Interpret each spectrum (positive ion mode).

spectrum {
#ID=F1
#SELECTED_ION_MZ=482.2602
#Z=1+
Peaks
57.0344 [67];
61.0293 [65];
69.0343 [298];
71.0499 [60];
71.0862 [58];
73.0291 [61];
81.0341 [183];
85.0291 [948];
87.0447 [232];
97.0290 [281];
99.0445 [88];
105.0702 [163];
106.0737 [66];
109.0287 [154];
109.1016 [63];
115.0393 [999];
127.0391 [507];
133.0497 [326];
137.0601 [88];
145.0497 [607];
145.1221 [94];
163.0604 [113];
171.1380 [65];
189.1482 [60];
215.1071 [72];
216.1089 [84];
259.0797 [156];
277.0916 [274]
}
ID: C21H40NO11+; most likely C21H36O11 as [M+NH4]+. No structure assigned. CE 27.5.
Peak formulas, by exact mass: 277.0916 C11H17O8+; 215.1071 C14H15O2+; 189.1482 C10H21O3+; 171.1380 C10H19O2+; 163.0604 C6H11O5+; 145.1221 C8H17O2+; 145.0497 C6H9O4+; 137.0601 C8H9O2+; 133.0497 C5H9O4+; 127.0391 C6H7O3+; 115.0393 C5H7O3+; 109.1016 C8H13+; 109.0287 C6H5O2+; 105.0702 C8H9+; 99.0445 C5H7O2+; 97.0290 C5H5O2+; 87.0447 C4H7O2+; 85.0291 C4H5O2+; 81.0341 C5H5O+; 73.0291 C3H5O2+; 71.0862 C5H11+; 71.0499 C4H7O+; 69.0343 C4H5O+; 61.0293 C2H5O2+; 57.0344 C3H5O+

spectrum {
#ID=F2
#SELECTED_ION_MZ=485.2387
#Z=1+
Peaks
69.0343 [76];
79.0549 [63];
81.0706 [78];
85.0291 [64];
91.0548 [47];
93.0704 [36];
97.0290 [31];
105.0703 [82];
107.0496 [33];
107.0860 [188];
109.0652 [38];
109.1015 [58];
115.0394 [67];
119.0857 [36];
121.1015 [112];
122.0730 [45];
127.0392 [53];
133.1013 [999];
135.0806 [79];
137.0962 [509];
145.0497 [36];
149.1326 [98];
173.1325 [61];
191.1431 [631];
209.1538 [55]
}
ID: Ion formula C24H37O10+; adduct and structure open. CE 27.5.
Peak formulas, by exact mass: 209.1538 C13H21O2+; 191.1431 C13H19O+; 173.1325 C13H17+; 149.1326 C11H17+; 137.0962 C9H13O+; 135.0806 C9H11O+; 133.1013 C10H13+; 127.0392 C6H7O3+; 121.1015 C9H13+; 115.0394 C5H7O3+; 109.1015 C8H13+; 107.0860 C8H11+; 105.0703 C8H9+; 91.0548 C7H7+; 85.0291 C4H5O2+; 81.0706 C6H9+; 79.0549 C6H7+; 69.0343 C4H5O+

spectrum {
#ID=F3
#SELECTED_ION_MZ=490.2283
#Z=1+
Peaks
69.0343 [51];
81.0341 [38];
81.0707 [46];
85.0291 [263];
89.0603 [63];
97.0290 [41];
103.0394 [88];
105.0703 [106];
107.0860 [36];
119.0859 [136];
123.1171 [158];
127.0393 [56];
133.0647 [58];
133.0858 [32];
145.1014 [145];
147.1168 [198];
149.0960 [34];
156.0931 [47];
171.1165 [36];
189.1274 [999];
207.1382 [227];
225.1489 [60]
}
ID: C22H36NO11+; most likely C22H32O11 as [M+NH4]+. No structure assigned. CE 27.5.
Peak formulas, by exact mass: 225.1489 C13H21O3+; 207.1382 C13H19O2+; 189.1274 C13H17O+; 147.1168 C11H15+; 145.1014 C11H13+; 133.0647 C9H9O+; 127.0393 C6H7O3+; 123.1171 C9H15+; 119.0859 C9H11+; 105.0703 C8H9+; 103.0394 C4H7O3+; 97.0290 C5H5O2+; 89.0603 C4H9O2+; 85.0291 C4H5O2+; 81.0707 C6H9+; 69.0343 C4H5O+

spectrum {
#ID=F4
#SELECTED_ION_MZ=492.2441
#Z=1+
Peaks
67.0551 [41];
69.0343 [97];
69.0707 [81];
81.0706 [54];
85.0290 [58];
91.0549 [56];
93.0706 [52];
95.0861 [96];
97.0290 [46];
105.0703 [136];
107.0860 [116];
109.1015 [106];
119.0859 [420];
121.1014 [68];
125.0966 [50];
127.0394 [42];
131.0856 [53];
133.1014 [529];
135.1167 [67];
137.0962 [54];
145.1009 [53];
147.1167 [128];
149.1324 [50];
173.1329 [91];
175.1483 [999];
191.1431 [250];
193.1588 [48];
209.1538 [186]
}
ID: C22H38NO11+; most likely C22H34O11 as [M+NH4]+. No structure assigned. CE 27.5.
Peak formulas, by exact mass: 209.1538 C13H21O2+; 193.1588 C13H21O+; 191.1431 C13H19O+; 175.1483 C13H19+; 173.1329 C13H17+; 149.1324 C11H17+; 147.1167 C11H15+; 145.1009 C11H13+; 137.0962 C9H13O+; 135.1167 C10H15+; 133.1014 C10H13+; 131.0856 C10H11+; 127.0394 C6H7O3+; 125.0966 C8H13O+; 121.1014 C9H13+; 119.0859 C9H11+; 109.1015 C8H13+; 107.0860 C8H11+; 105.0703 C8H9+; 97.0290 C5H5O2+; 95.0861 C7H11+; 93.0706 C7H9+; 91.0549 C7H7+; 85.0290 C4H5O2+; 81.0706 C6H9+; 69.0707 C5H9+; 69.0343 C4H5O+; 67.0551 C5H7+

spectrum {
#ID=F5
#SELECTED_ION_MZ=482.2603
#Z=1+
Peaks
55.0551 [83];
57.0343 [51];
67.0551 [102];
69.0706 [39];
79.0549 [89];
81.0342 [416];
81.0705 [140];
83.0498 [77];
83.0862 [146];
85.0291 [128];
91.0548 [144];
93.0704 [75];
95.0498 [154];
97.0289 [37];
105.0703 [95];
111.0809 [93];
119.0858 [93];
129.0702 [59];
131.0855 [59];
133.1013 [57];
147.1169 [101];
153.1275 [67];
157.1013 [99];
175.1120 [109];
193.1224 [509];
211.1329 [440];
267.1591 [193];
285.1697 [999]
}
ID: C21H40NO11+; most likely C21H36O11 as [M+NH4]+. No structure assigned. CE 27.5.
Peak formulas, by exact mass: 285.1697 C15H25O5+ (C6H15NO6 lost); 211.1329 C12H19O3+; 193.1224 C12H17O2+; 175.1120 C12H15O+; 157.1013 C12H13+; 153.1275 C10H17O+; 147.1169 C11H15+; 133.1013 C10H13+; 131.0855 C10H11+; 129.0702 C10H9+; 119.0858 C9H11+; 111.0809 C7H11O+; 105.0703 C8H9+; 95.0498 C6H7O+; 93.0704 C7H9+; 91.0548 C7H7+; 85.0291 C4H5O2+; 83.0862 C6H11+; 83.0498 C5H7O+; 81.0705 C6H9+; 81.0342 C5H5O+; 79.0549 C6H7+; 67.0551 C5H7+; 57.0343 C3H5O+; 55.0551 C4H7+

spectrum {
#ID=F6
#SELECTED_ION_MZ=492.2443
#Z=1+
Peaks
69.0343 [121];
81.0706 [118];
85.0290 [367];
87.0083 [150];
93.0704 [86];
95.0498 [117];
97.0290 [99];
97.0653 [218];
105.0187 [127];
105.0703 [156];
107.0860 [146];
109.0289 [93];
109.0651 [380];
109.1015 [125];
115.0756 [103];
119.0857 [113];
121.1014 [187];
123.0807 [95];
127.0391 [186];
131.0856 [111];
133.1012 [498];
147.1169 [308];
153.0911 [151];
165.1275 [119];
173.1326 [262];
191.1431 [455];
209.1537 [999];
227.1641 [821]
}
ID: C22H38NO11+; most likely C22H34O11 as [M+NH4]+. No structure assigned. CE 27.5.
Peak formulas, by exact mass: 227.1641 C13H23O3+; 209.1537 C13H21O2+; 191.1431 C13H19O+; 173.1326 C13H17+; 165.1275 C11H17O+; 153.0911 C9H13O2+; 147.1169 C11H15+; 133.1012 C10H13+; 131.0856 C10H11+; 127.0391 C6H7O3+; 123.0807 C8H11O+; 121.1014 C9H13+; 119.0857 C9H11+; 115.0756 C6H11O2+; 109.1015 C8H13+; 109.0651 C7H9O+; 109.0289 C6H5O2+; 107.0860 C8H11+; 105.0703 C8H9+; 105.0187 C3H5O4+; 97.0653 C6H9O+; 97.0290 C5H5O2+; 95.0498 C6H7O+; 93.0704 C7H9+; 87.0083 C3H3O3+; 85.0290 C4H5O2+; 81.0706 C6H9+; 69.0343 C4H5O+

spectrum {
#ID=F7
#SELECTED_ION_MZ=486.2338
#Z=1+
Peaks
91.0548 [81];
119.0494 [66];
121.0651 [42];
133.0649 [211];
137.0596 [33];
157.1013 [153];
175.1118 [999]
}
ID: Formula C23H32O10 ([M+NH4]+), rings plus double bonds: 8. No structure assigned. CE 27.5.
Peak formulas, by exact mass: 175.1118 C12H15O+; 157.1013 C12H13+; 133.0649 C9H9O+; 121.0651 C8H9O+; 119.0494 C8H7O+; 91.0548 C7H7+

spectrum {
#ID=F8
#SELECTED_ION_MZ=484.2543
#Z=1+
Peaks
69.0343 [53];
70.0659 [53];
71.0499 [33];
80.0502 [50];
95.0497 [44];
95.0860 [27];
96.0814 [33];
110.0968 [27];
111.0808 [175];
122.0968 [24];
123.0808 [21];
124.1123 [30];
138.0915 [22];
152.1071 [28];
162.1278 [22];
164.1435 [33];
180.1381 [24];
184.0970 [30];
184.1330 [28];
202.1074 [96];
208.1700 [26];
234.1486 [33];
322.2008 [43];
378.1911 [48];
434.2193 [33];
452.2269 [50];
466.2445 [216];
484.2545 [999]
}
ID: Ion formula C24H38NO9+; adduct and structure open. CE 27.5.
Peak formulas, by exact mass: 484.2545 C24H38NO9+ (precursor); 466.2445 C24H36NO8+ (H2O lost); 452.2269 C23H34NO8+ (CH4O lost); 378.1911 C20H28NO6+ (C4H10O3 lost); 322.2008 C18H28NO4+ (C6H10O5 lost); 234.1486 C14H20NO2+; 208.1700 C13H22NO+; 202.1074 C9H16NO4+; 184.1330 C10H18NO2+; 184.0970 C9H14NO3+; 180.1381 C11H18NO+; 164.1435 C11H18N+; 162.1278 C11H16N+; 152.1071 C9H14NO+; 138.0915 C8H12NO+; 124.1123 C8H14N+; 123.0808 C8H11O+; 122.0968 C8H12N+; 111.0808 C7H11O+; 110.0968 C7H12N+; 96.0814 C6H10N+; 95.0860 C7H11+; 95.0497 C6H7O+; 80.0502 C5H6N+; 71.0499 C4H7O+; 70.0659 C4H8N+; 69.0343 C4H5O+

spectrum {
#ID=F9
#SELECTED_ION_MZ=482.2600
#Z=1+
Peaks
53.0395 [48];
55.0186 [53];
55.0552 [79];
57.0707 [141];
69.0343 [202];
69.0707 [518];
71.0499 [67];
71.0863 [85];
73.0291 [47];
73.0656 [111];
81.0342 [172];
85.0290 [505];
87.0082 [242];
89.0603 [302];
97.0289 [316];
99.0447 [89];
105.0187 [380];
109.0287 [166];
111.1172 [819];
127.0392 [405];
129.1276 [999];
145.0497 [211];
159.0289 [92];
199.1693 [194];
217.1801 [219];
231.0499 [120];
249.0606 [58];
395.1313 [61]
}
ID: C21H40NO11+; most likely C21H36O11 as [M+NH4]+. No structure assigned. CE 27.5.
Peak formulas, by exact mass: 249.0606 C9H13O8+; 231.0499 C9H11O7+; 217.1801 C12H25O3+; 199.1693 C12H23O2+; 159.0289 C6H7O5+; 145.0497 C6H9O4+; 129.1276 C8H17O+; 127.0392 C6H7O3+; 111.1172 C8H15+; 109.0287 C6H5O2+; 105.0187 C3H5O4+; 99.0447 C5H7O2+; 97.0289 C5H5O2+; 89.0603 C4H9O2+; 87.0082 C3H3O3+; 85.0290 C4H5O2+; 81.0342 C5H5O+; 73.0656 C4H9O+; 73.0291 C3H5O2+; 71.0863 C5H11+; 71.0499 C4H7O+; 69.0707 C5H9+; 69.0343 C4H5O+; 57.0707 C4H9+; 55.0552 C4H7+; 55.0186 C3H3O+; 53.0395 C4H5+

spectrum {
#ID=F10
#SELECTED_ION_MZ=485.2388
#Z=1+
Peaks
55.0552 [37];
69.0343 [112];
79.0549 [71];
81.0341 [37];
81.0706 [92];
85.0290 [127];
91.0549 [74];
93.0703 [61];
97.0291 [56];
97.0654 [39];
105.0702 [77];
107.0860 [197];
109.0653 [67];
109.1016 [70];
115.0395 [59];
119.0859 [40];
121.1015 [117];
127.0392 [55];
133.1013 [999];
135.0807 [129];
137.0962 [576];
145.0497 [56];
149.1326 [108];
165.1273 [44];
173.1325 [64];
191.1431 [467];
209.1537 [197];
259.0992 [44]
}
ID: Ion formula C24H37O10+; adduct and structure open. CE 27.5.
Peak formulas, by exact mass: 209.1537 C13H21O2+; 191.1431 C13H19O+; 173.1325 C13H17+; 165.1273 C11H17O+; 149.1326 C11H17+; 145.0497 C6H9O4+; 137.0962 C9H13O+; 135.0807 C9H11O+; 133.1013 C10H13+; 127.0392 C6H7O3+; 121.1015 C9H13+; 119.0859 C9H11+; 115.0395 C5H7O3+; 109.1016 C8H13+; 109.0653 C7H9O+; 107.0860 C8H11+; 105.0702 C8H9+; 97.0291 C5H5O2+; 93.0703 C7H9+; 91.0549 C7H7+; 85.0290 C4H5O2+; 81.0706 C6H9+; 79.0549 C6H7+; 69.0343 C4H5O+

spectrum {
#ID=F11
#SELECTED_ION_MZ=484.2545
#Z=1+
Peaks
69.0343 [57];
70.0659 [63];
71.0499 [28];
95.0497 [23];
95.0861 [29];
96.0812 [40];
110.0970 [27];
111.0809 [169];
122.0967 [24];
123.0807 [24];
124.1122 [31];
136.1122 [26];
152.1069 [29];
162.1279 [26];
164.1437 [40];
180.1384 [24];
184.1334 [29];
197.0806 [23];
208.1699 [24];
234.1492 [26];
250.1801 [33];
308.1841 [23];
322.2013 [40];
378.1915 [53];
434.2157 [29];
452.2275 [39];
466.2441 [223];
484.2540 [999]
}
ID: Ion formula C24H38NO9+; adduct and structure open. CE 27.5.
Peak formulas, by exact mass: 484.2540 C24H38NO9+ (precursor); 466.2441 C24H36NO8+ (H2O lost); 452.2275 C23H34NO8+ (CH4O lost); 378.1915 C20H28NO6+ (C4H10O3 lost); 322.2013 C18H28NO4+ (C6H10O5 lost); 250.1801 C15H24NO2+; 234.1492 C14H20NO2+; 208.1699 C13H22NO+; 197.0806 C10H13O4+; 184.1334 C10H18NO2+; 180.1384 C11H18NO+; 164.1437 C11H18N+; 162.1279 C11H16N+; 152.1069 C9H14NO+; 136.1122 C9H14N+; 124.1122 C8H14N+; 123.0807 C8H11O+; 122.0967 C8H12N+; 111.0809 C7H11O+; 110.0970 C7H12N+; 96.0812 C6H10N+; 95.0861 C7H11+; 95.0497 C6H7O+; 71.0499 C4H7O+; 70.0659 C4H8N+; 69.0343 C4H5O+

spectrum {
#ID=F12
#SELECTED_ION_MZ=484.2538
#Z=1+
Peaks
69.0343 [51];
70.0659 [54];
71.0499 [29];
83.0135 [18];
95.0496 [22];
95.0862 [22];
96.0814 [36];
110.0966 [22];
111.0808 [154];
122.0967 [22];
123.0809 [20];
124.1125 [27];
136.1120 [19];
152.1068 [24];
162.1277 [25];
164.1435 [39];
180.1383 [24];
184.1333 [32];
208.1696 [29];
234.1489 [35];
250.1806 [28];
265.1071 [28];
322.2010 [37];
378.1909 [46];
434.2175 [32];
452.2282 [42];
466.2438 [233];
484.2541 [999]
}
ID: Ion formula C24H38NO9+; adduct and structure open. CE 27.5.
Peak formulas, by exact mass: 484.2541 C24H38NO9+ (precursor); 466.2438 C24H36NO8+ (H2O lost); 452.2282 C23H34NO8+ (CH4O lost); 434.2175 C23H32NO7+ (CH6O2 lost); 378.1909 C20H28NO6+ (C4H10O3 lost); 322.2010 C18H28NO4+ (C6H10O5 lost); 265.1071 C14H17O5+; 250.1806 C15H24NO2+; 234.1489 C14H20NO2+; 208.1696 C13H22NO+; 184.1333 C10H18NO2+; 180.1383 C11H18NO+; 164.1435 C11H18N+; 162.1277 C11H16N+; 152.1068 C9H14NO+; 136.1120 C9H14N+; 124.1125 C8H14N+; 123.0809 C8H11O+; 122.0967 C8H12N+; 111.0808 C7H11O+; 110.0966 C7H12N+; 96.0814 C6H10N+; 95.0862 C7H11+; 95.0496 C6H7O+; 83.0135 C4H3O2+; 71.0499 C4H7O+; 70.0659 C4H8N+; 69.0343 C4H5O+

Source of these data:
Source given for the study: Stemona japonica
Instrument: Q Exactive
Dataset: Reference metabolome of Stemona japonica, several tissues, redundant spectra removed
